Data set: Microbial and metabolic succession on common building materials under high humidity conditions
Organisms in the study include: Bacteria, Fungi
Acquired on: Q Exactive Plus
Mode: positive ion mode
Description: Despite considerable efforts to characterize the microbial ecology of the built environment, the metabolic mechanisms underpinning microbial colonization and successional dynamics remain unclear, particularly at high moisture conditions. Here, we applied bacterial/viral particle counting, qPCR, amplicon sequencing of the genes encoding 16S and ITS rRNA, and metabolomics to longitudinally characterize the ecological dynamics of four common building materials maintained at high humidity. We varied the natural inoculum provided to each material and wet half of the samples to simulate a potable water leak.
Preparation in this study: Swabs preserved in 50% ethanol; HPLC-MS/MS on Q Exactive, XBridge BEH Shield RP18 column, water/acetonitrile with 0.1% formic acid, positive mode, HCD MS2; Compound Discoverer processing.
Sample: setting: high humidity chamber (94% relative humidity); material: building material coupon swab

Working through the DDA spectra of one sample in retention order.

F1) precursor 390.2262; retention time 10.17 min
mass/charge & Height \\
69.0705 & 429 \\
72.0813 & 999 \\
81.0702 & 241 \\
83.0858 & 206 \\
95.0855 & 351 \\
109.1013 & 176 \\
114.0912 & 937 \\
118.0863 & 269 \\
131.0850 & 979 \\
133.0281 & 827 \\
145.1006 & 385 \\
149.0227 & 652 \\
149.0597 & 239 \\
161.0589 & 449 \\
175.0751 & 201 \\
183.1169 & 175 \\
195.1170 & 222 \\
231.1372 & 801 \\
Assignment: Ion formula C22H32NO5+; adduct and structure open. Class: Naphthofurans. Confidence 1.00.
Annotated peaks: 231.1372 C15H19O2+ (loss of C7H13NO3); 195.1170 C15H15+ (loss of C7H17NO5); 183.1169 C14H15+; 175.0751 C11H11O2+; 161.0589 C10H9O2+; 149.0597 C9H9O2+; 149.0227 C8H5O3+; 145.1006 C11H13+; 133.0281 C8H5O2+; 131.0850 C10H11+; 118.0863 C5H12NO2+; 114.0912 C6H12NO+; 109.1013 C8H13+; 95.0855 C7H11+; 83.0858 C6H11+; 81.0702 C6H9+; 72.0813 C4H10N+; 69.0705 C5H9+

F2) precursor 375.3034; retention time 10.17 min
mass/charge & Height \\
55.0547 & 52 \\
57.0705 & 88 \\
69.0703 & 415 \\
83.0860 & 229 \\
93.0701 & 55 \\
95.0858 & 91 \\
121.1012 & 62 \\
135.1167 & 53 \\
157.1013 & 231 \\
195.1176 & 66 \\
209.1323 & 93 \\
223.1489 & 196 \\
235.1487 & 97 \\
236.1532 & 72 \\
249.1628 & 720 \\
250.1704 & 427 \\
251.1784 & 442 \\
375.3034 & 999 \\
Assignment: Ion formula C28H39+; adduct and structure open. Confidence 1.00.
Annotated peaks: 375.3034 precursor; 251.1784 C19H23+ (loss of C9H16); 250.1704 C19H22+•; 249.1628 C19H21+ (loss of C9H18); 235.1487 C18H19+ (loss of C10H20); 223.1489 C17H19+ (loss of C11H20); 209.1323 C16H17+ (loss of C12H22); 195.1176 C15H15+ (loss of C13H24); 157.1013 C12H13+; 135.1167 C10H15+; 121.1012 C9H13+; 95.0858 C7H11+; 93.0701 C7H9+; 83.0860 C6H11+; 69.0703 C5H9+; 57.0705 C4H9+; 55.0547 C4H7+

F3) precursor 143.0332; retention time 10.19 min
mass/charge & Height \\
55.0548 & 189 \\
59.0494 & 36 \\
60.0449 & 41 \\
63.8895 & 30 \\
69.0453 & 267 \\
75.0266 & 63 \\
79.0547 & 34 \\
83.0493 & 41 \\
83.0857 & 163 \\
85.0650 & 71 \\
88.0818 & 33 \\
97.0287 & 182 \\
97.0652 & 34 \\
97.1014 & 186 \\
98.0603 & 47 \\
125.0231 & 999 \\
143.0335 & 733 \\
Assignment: C6H7O4+; most likely C6H6O4 as [M+H]+. No structure assigned. Confidence 0.95.
Annotated peaks: 143.0335 precursor; 125.0231 C6H5O3+ (loss of H2O); 97.0287 C5H5O2+ (loss of CH2O2); 55.0548 C4H7+ (loss of C2O4)
Structure candidates for C6H6O4 [M+H]+, most likely first: 5-hydroxymethyl-2-furancarboxylic acid, O=C(O)c1ccc(CO)o1, p=34%; none of these, p=66%

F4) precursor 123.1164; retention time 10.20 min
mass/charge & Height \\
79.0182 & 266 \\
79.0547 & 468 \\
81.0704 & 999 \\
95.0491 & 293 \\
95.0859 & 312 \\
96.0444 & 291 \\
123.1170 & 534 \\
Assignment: Ion formula C9H15+; adduct and structure open. Confidence 1.00.
Annotated peaks: 123.1170 precursor; 95.0859 C7H11+ (loss of C2H4); 81.0704 C6H9+ (loss of C3H6); 79.0547 C6H7+ (loss of C3H8)

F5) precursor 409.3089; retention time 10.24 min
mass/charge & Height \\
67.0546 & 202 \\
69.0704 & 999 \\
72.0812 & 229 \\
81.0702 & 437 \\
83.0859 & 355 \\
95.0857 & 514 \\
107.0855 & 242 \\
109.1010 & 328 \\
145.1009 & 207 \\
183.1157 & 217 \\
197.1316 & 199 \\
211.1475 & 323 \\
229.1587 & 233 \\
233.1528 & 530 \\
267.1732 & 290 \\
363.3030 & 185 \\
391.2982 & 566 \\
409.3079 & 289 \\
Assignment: Tentative composition C28H41O2+. Confidence 0.78.
Annotated peaks: 409.3079 precursor; 391.2982 C28H39O+ (loss of H2O); 363.3030 C27H39+ (loss of CH2O2); 267.1732 C19H23O+ (loss of C9H18O); 233.1528 C15H21O2+ (loss of C13H20); 229.1587 C16H21O+ (loss of C12H20O); 211.1475 C16H19+ (loss of C12H22O2); 197.1316 C15H17+; 183.1157 C14H15+; 145.1009 C11H13+; 109.1010 C8H13+; 107.0855 C8H11+; 95.0857 C7H11+; 83.0859 C6H11+; 81.0702 C6H9+; 69.0704 C5H9+; 67.0546 C5H7+

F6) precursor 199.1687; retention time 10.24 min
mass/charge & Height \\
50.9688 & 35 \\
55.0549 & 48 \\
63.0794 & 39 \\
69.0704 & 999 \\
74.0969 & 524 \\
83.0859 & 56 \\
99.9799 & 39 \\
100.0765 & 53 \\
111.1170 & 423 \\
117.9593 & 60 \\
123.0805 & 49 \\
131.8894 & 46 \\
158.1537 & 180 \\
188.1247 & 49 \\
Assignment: C12H23O2+; most likely C12H22O2 as [M+H]+. No structure assigned. Confidence 0.96.
Annotated peaks: 111.1170 C8H15+ (loss of C4H8O2); 83.0859 C6H11+ (loss of C6H12O2); 69.0704 C5H9+ (loss of C7H14O2); 55.0549 C4H7+ (loss of C8H16O2)

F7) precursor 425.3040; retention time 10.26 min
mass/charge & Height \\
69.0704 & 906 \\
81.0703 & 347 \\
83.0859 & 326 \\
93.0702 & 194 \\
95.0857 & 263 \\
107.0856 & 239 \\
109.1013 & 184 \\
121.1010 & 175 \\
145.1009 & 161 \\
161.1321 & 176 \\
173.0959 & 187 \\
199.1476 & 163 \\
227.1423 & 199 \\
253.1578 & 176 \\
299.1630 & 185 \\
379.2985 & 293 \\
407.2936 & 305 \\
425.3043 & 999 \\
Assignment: Ion formula C28H41O3+; adduct and structure open. Class: Steroids and steroid derivatives. Confidence 1.00.
Annotated peaks: 425.3043 precursor; 407.2936 C28H39O2+ (loss of H2O); 379.2985 C27H39O+ (loss of CH2O2); 299.1630 C19H23O3+ (loss of C9H18); 253.1578 C18H21O+ (loss of C10H20O2); 227.1423 C16H19O+ (loss of C12H22O2); 199.1476 C15H19+; 173.0959 C12H13O+; 161.1321 C12H17+; 145.1009 C11H13+; 121.1010 C9H13+; 109.1013 C8H13+; 107.0856 C8H11+; 95.0857 C7H11+; 93.0702 C7H9+; 83.0859 C6H11+; 81.0703 C6H9+; 69.0704 C5H9+

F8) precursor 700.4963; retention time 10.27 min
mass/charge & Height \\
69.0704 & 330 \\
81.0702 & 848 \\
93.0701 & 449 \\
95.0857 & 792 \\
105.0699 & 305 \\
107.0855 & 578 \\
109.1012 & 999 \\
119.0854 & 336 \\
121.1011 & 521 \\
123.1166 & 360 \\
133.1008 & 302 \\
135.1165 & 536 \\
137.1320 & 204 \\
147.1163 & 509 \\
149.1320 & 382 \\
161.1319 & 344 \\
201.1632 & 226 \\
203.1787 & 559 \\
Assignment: C38H70NO10+; most likely C38H66O10 as [M+NH4]+. No structure assigned. Class: Prenol lipids. Confidence 0.93.
Annotated peaks: 203.1787 C15H23+; 201.1632 C15H21+; 161.1319 C12H17+; 149.1320 C11H17+; 147.1163 C11H15+; 137.1320 C10H17+; 135.1165 C10H15+; 133.1008 C10H13+; 123.1166 C9H15+; 121.1011 C9H13+; 119.0854 C9H11+; 109.1012 C8H13+; 107.0855 C8H11+; 105.0699 C8H9+; 95.0857 C7H11+; 93.0701 C7H9+; 81.0702 C6H9+; 69.0704 C5H9+

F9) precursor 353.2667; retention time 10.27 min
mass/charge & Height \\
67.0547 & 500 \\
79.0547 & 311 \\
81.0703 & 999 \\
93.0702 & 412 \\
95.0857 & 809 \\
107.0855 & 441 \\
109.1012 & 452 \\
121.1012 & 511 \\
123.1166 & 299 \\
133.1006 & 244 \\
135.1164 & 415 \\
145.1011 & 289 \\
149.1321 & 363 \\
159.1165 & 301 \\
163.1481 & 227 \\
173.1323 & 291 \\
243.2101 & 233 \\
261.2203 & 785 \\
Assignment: Lipid MG 18:3 (C21H36O4, [M+H]+); chains and positions are not fixed. Confidence 0.93.
Annotated peaks: 261.2203 C18H29O+ (loss of C3H8O3); 243.2101 C18H27+ (loss of C3H10O4); 173.1323 C13H17+ (loss of C8H20O4); 163.1481 C12H19+ (loss of C9H18O4); 159.1165 C12H15+ (loss of C9H22O4); 149.1321 C11H17+; 145.1011 C11H13+; 135.1164 C10H15+; 133.1006 C10H13+; 123.1166 C9H15+; 121.1012 C9H13+; 109.1012 C8H13+; 107.0855 C8H11+; 95.0857 C7H11+; 93.0702 C7H9+; 81.0703 C6H9+; 79.0547 C6H7+; 67.0547 C5H7+

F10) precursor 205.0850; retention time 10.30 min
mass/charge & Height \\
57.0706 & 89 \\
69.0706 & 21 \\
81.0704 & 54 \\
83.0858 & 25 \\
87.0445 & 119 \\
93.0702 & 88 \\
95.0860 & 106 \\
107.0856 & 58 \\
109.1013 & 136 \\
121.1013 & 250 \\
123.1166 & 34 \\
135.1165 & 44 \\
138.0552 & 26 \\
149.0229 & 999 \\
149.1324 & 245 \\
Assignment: Ion formula C12H13O3+; adduct and structure open. Class: Benzene and substituted derivatives. Confidence 1.00.
Annotated peaks: 149.0229 C8H5O3+ (loss of C4H8); 121.1013 C9H13+ (loss of C3O3); 107.0856 C8H11+ (loss of C4H2O3); 93.0702 C7H9+ (loss of C5H4O3); 87.0445 C4H7O2+ (loss of C8H6O); 81.0704 C6H9+ (loss of C6H4O3); 57.0706 C4H9+ (loss of C8H4O3)

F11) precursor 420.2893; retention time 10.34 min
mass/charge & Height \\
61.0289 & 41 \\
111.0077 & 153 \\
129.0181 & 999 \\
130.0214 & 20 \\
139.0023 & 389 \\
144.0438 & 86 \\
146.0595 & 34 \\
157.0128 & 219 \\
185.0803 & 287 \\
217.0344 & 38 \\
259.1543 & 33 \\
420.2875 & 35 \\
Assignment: No annotation.

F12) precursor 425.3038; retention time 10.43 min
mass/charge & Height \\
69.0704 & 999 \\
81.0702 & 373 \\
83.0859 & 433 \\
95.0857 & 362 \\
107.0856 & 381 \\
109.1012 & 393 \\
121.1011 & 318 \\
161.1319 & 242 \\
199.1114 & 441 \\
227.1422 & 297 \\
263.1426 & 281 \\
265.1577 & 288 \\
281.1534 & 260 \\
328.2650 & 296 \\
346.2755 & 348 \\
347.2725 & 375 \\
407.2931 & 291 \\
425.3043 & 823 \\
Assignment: Tentative composition C28H41O3+. Confidence 0.88.
Annotated peaks: 425.3043 precursor; 407.2931 C28H39O2+ (loss of H2O); 347.2725 C26H35+ (loss of C2H6O3); 281.1534 C19H21O2+ (loss of C9H20O); 265.1577 C19H21O+ (loss of C9H20O2); 227.1422 C16H19O+ (loss of C12H22O2); 199.1114 C14H15O+; 161.1319 C12H17+; 121.1011 C9H13+; 109.1012 C8H13+; 107.0856 C8H11+; 95.0857 C7H11+; 83.0859 C6H11+; 81.0702 C6H9+; 69.0704 C5H9+

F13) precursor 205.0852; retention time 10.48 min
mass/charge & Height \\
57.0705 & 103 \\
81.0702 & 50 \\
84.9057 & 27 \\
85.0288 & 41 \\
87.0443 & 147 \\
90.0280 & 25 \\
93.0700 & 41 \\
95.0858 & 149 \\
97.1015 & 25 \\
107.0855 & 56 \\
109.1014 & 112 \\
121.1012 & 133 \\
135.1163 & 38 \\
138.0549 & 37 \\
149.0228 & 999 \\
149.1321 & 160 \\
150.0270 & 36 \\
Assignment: Ion formula C12H13O3+; adduct and structure open. Class: Benzene and substituted derivatives. Confidence 1.00.
Annotated peaks: 149.0228 C8H5O3+ (loss of C4H8); 121.1012 C9H13+ (loss of C3O3); 107.0855 C8H11+ (loss of C4H2O3); 93.0700 C7H9+ (loss of C5H4O3); 87.0443 C4H7O2+ (loss of C8H6O); 85.0288 C4H5O2+ (loss of C8H8O); 81.0702 C6H9+ (loss of C6H4O3); 57.0705 C4H9+ (loss of C8H4O3)

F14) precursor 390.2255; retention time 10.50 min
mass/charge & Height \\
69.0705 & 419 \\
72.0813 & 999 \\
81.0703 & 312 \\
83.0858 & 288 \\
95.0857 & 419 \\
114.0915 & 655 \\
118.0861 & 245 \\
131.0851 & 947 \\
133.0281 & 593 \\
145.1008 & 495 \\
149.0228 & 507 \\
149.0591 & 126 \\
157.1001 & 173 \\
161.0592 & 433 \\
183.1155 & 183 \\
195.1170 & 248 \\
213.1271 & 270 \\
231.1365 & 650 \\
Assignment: Ion formula C22H32NO5+; adduct and structure open. Confidence 0.99.
Annotated peaks: 213.1271 C15H17O+ (loss of C7H15NO4); 195.1170 C15H15+ (loss of C7H17NO5); 161.0592 C10H9O2+; 157.1001 C12H13+; 149.0591 C9H9O2+; 149.0228 C8H5O3+; 145.1008 C11H13+; 133.0281 C8H5O2+; 131.0851 C10H11+; 118.0861 C5H12NO2+; 114.0915 C6H12NO+; 95.0857 C7H11+; 83.0858 C6H11+; 81.0703 C6H9+; 72.0813 C4H10N+; 69.0705 C5H9+

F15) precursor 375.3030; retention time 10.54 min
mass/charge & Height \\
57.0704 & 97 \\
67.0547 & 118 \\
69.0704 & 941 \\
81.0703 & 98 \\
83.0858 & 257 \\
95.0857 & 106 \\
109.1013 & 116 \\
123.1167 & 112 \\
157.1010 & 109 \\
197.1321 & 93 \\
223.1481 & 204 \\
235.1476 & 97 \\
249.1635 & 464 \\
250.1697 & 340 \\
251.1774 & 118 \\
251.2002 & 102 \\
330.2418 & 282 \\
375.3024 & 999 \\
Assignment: Ion formula C28H39+; adduct and structure open. Confidence 1.00.
Annotated peaks: 375.3024 precursor; 249.1635 C19H21+ (loss of C9H18); 235.1476 C18H19+ (loss of C10H20); 223.1481 C17H19+ (loss of C11H20); 197.1321 C15H17+ (loss of C13H22); 157.1010 C12H13+; 123.1167 C9H15+; 109.1013 C8H13+; 95.0857 C7H11+; 83.0858 C6H11+; 81.0703 C6H9+; 69.0704 C5H9+; 67.0547 C5H7+; 57.0704 C4H9+

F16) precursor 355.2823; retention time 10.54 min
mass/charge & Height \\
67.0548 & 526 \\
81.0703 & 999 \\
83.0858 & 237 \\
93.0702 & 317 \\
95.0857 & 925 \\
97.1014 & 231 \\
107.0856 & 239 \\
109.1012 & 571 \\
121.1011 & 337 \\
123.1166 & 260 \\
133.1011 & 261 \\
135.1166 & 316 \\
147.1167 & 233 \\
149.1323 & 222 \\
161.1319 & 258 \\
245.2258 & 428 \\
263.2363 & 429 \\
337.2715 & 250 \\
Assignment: Ion formula C21H39O4+; adduct and structure open. Confidence 1.00.
Annotated peaks: 263.2363 C18H31O+ (loss of C3H8O3); 245.2258 C18H29+ (loss of C3H10O4); 161.1319 C12H17+ (loss of C9H22O4); 149.1323 C11H17+; 147.1167 C11H15+; 135.1166 C10H15+; 133.1011 C10H13+; 123.1166 C9H15+; 121.1011 C9H13+; 109.1012 C8H13+; 107.0856 C8H11+; 97.1014 C7H13+; 95.0857 C7H11+; 93.0702 C7H9+; 83.0858 C6H11+; 81.0703 C6H9+; 67.0548 C5H7+

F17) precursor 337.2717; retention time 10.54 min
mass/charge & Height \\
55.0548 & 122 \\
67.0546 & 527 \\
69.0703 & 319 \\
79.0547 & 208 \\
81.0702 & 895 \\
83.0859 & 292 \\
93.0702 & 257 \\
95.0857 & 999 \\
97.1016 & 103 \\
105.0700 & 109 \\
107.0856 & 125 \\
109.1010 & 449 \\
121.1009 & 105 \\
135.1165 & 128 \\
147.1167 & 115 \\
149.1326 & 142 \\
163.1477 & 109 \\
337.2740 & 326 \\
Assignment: Ion formula C21H37O3+; adduct and structure open. Confidence 1.00.
Annotated peaks: 337.2740 precursor; 163.1477 C12H19+ (loss of C9H18O3); 149.1326 C11H17+ (loss of C10H20O3); 147.1167 C11H15+ (loss of C10H22O3); 135.1165 C10H15+; 121.1009 C9H13+; 109.1010 C8H13+; 107.0856 C8H11+; 105.0700 C8H9+; 97.1016 C7H13+; 95.0857 C7H11+; 93.0702 C7H9+; 83.0859 C6H11+; 81.0702 C6H9+; 79.0547 C6H7+; 69.0703 C5H9+; 67.0546 C5H7+; 55.0548 C4H7+

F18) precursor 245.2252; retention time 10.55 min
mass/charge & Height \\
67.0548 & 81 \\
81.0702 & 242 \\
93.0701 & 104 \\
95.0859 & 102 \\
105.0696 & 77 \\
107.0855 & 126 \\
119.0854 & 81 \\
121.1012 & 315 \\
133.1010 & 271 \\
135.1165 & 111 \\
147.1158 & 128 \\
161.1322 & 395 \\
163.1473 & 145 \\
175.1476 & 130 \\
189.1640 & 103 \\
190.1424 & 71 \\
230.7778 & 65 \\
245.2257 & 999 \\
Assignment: Ion formula C18H29+; adduct and structure open. Confidence 1.00.
Annotated peaks: 245.2257 precursor; 189.1640 C14H21+ (loss of C4H8); 175.1476 C13H19+ (loss of C5H10); 163.1473 C12H19+ (loss of C6H10); 161.1322 C12H17+ (loss of C6H12); 147.1158 C11H15+ (loss of C7H14); 135.1165 C10H15+ (loss of C8H14); 133.1010 C10H13+ (loss of C8H16); 121.1012 C9H13+ (loss of C9H16); 119.0854 C9H11+ (loss of C9H18); 107.0855 C8H11+ (loss of C10H18); 105.0696 C8H9+ (loss of C10H20); 95.0859 C7H11+ (loss of C11H18); 93.0701 C7H9+ (loss of C11H20); 81.0702 C6H9+ (loss of C12H20); 67.0548 C5H7+ (loss of C13H22)

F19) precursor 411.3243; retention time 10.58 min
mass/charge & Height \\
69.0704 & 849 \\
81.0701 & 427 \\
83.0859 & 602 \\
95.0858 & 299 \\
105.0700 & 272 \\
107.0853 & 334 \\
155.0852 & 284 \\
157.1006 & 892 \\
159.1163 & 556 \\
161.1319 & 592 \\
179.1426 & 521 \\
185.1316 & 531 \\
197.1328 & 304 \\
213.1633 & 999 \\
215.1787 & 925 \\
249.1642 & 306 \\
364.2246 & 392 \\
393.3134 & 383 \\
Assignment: Ion formula C28H43O2+; adduct and structure open. Class: Steroids and steroid derivatives. Confidence 1.00.
Annotated peaks: 393.3134 C28H41O+ (loss of H2O); 215.1787 C16H23+ (loss of C12H20O2); 213.1633 C16H21+ (loss of C12H22O2); 197.1328 C15H17+; 185.1316 C14H17+; 179.1426 C12H19O+; 161.1319 C12H17+; 159.1163 C12H15+; 157.1006 C12H13+; 155.0852 C12H11+; 107.0853 C8H11+; 105.0700 C8H9+; 95.0858 C7H11+; 83.0859 C6H11+; 81.0701 C6H9+; 69.0704 C5H9+

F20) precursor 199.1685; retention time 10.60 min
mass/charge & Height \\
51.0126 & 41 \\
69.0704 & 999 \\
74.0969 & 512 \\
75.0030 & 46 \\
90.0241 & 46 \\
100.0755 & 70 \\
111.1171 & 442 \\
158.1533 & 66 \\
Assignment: C12H23O2+; most likely C12H22O2 as [M+H]+. No structure assigned. Confidence 0.96.
Annotated peaks: 111.1171 C8H15+ (loss of C4H8O2); 69.0704 C5H9+ (loss of C7H14O2)

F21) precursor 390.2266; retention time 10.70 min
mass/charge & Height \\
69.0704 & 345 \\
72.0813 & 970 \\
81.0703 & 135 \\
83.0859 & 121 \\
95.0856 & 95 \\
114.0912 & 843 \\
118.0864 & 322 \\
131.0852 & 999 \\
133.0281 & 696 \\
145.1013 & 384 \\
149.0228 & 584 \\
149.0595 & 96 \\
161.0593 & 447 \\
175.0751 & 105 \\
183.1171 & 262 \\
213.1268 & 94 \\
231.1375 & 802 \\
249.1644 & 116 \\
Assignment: Ion formula C22H32NO5+; adduct and structure open. Confidence 0.99.
Annotated peaks: 249.1644 C19H21+ (loss of C3H11NO5); 231.1375 C15H19O2+ (loss of C7H13NO3); 213.1268 C15H17O+ (loss of C7H15NO4); 183.1171 C14H15+; 175.0751 C11H11O2+; 161.0593 C10H9O2+; 149.0595 C9H9O2+; 149.0228 C8H5O3+; 145.1013 C11H13+; 133.0281 C8H5O2+; 131.0852 C10H11+; 118.0864 C5H12NO2+; 114.0912 C6H12NO+; 95.0856 C7H11+; 83.0859 C6H11+; 81.0703 C6H9+; 72.0813 C4H10N+; 69.0704 C5H9+

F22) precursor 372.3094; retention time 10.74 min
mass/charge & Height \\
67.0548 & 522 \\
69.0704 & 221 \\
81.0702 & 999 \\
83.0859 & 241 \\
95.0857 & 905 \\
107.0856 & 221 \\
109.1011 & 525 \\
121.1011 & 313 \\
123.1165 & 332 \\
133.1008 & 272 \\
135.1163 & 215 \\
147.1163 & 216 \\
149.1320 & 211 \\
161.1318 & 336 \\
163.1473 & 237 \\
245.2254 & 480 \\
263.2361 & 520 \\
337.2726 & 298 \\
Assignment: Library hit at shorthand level: MG 18:2 | C21H38O4 | [M+NH4]+. Double-bond position and branching are not determined. Compound class: monoacylglycerol.
Annotated peaks: 337.2726 C21H37O3+ (loss of H2O + NH3); 263.2361 C18H31O+ (loss of C3H11NO3); 245.2254 C18H29+ (loss of C3H13NO4); 163.1473 C12H19+; 161.1318 C12H17+; 149.1320 C11H17+; 147.1163 C11H15+; 135.1163 C10H15+; 133.1008 C10H13+; 123.1165 C9H15+; 121.1011 C9H13+; 109.1011 C8H13+; 107.0856 C8H11+; 95.0857 C7H11+; 83.0859 C6H11+; 81.0702 C6H9+

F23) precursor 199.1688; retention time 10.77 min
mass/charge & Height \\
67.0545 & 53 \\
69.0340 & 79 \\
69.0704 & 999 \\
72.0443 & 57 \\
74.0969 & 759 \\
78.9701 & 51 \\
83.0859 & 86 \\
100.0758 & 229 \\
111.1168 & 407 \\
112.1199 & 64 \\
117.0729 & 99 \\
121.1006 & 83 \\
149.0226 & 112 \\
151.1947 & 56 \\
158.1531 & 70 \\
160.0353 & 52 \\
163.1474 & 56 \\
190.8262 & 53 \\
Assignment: C12H23O2+; most likely C12H22O2 as [M+H]+. No structure assigned. Confidence 0.94.
Annotated peaks: 163.1474 C12H19+ (loss of 2 H2O); 121.1006 C9H13+ (loss of C3H10O2); 111.1168 C8H15+ (loss of C4H8O2); 83.0859 C6H11+ (loss of C6H12O2); 69.0704 C5H9+ (loss of C7H14O2); 69.0340 C4H5O+ (loss of C8H18O); 67.0545 C5H7+ (loss of C7H16O2)

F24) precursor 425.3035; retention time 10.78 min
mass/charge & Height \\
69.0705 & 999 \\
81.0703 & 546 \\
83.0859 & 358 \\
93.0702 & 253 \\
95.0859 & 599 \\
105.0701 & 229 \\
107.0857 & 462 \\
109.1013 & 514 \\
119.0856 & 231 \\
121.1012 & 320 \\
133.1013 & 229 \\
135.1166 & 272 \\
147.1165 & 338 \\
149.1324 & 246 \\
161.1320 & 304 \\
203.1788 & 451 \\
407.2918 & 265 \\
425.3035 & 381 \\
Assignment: Ion formula C28H41O3+; adduct and structure open. Confidence 0.92.
Annotated peaks: 425.3035 precursor; 203.1788 C15H23+; 161.1320 C12H17+; 149.1324 C11H17+; 147.1165 C11H15+; 135.1166 C10H15+; 133.1013 C10H13+; 121.1012 C9H13+; 119.0856 C9H11+; 109.1013 C8H13+; 107.0857 C8H11+; 105.0701 C8H9+; 95.0859 C7H11+; 93.0702 C7H9+; 83.0859 C6H11+; 81.0703 C6H9+; 69.0705 C5H9+

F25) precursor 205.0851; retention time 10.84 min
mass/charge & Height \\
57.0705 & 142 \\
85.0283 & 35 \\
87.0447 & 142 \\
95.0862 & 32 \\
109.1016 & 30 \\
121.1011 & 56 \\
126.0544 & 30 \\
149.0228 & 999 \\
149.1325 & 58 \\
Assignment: Ion formula C12H13O3+; adduct and structure open. Confidence 1.00.
Annotated peaks: 149.0228 C8H5O3+ (loss of C4H8); 121.1011 C9H13+ (loss of C3O3); 87.0447 C4H7O2+ (loss of C8H6O); 57.0705 C4H9+ (loss of C8H4O3)

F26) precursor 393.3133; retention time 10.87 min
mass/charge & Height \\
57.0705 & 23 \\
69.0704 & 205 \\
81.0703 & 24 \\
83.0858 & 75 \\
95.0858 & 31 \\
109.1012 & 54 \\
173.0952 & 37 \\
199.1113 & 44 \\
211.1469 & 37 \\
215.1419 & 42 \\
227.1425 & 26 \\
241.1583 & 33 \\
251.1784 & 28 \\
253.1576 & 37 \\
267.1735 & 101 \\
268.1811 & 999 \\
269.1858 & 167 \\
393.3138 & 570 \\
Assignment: Ion formula C28H41O+; adduct and structure open. Confidence 0.95.
Annotated peaks: 393.3138 precursor; 268.1811 C19H24O+•; 267.1735 C19H23O+ (loss of C9H18); 215.1419 C15H19O+ (loss of C13H22); 199.1113 C14H15O+ (loss of C14H26); 109.1012 C8H13+; 83.0858 C6H11+; 69.0704 C5H9+

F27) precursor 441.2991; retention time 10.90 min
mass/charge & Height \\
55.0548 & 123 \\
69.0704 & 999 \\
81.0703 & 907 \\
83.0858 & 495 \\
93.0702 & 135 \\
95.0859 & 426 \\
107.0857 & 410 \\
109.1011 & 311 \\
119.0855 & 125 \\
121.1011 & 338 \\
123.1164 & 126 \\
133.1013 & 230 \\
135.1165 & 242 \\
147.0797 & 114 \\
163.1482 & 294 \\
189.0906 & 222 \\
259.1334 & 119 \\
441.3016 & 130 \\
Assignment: Ion formula C28H41O4+; adduct and structure open. Confidence 0.99.
Annotated peaks: 441.3016 precursor; 259.1334 C16H19O3+ (loss of C12H22O); 189.0906 C12H13O2+; 163.1482 C12H19+; 147.0797 C10H11O+; 135.1165 C10H15+; 133.1013 C10H13+; 123.1164 C9H15+; 121.1011 C9H13+; 119.0855 C9H11+; 109.1011 C8H13+; 107.0857 C8H11+; 95.0859 C7H11+; 93.0702 C7H9+; 83.0858 C6H11+; 81.0703 C6H9+; 69.0704 C5H9+; 55.0548 C4H7+

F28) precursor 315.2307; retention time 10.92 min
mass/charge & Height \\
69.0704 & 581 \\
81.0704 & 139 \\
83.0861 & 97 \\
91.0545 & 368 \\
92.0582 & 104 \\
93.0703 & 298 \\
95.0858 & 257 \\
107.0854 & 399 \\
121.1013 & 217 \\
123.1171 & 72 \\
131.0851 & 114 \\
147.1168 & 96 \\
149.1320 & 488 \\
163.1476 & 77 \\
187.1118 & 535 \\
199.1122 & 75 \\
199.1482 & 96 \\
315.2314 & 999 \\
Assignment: Ion formula C21H31O2+; adduct and structure open. Confidence 0.99.
Annotated peaks: 315.2314 precursor; 199.1482 C15H19+ (loss of C6H12O2); 199.1122 C14H15O+ (loss of C7H16O); 187.1118 C13H15O+ (loss of C8H16O); 163.1476 C12H19+ (loss of C9H12O2); 149.1320 C11H17+ (loss of C10H14O2); 147.1168 C11H15+ (loss of C10H16O2); 131.0851 C10H11+ (loss of C11H20O2); 123.1171 C9H15+ (loss of C12H16O2); 121.1013 C9H13+ (loss of C12H18O2); 107.0854 C8H11+; 95.0858 C7H11+; 93.0703 C7H9+; 91.0545 C7H7+; 83.0861 C6H11+; 81.0704 C6H9+; 69.0704 C5H9+

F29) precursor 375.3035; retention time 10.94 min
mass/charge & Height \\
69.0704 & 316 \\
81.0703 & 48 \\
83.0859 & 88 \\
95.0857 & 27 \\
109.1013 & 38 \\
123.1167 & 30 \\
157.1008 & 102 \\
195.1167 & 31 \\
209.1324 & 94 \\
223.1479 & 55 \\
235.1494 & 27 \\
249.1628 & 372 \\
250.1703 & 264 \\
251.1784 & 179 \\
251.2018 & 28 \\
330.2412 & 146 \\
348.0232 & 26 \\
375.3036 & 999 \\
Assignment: Ion formula C28H39+; adduct and structure open. Confidence 1.00.
Annotated peaks: 375.3036 precursor; 251.1784 C19H23+ (loss of C9H16); 250.1703 C19H22+•; 249.1628 C19H21+ (loss of C9H18); 223.1479 C17H19+ (loss of C11H20); 209.1324 C16H17+ (loss of C12H22); 195.1167 C15H15+ (loss of C13H24); 157.1008 C12H13+; 123.1167 C9H15+; 109.1013 C8H13+; 95.0857 C7H11+; 83.0859 C6H11+; 81.0703 C6H9+; 69.0704 C5H9+
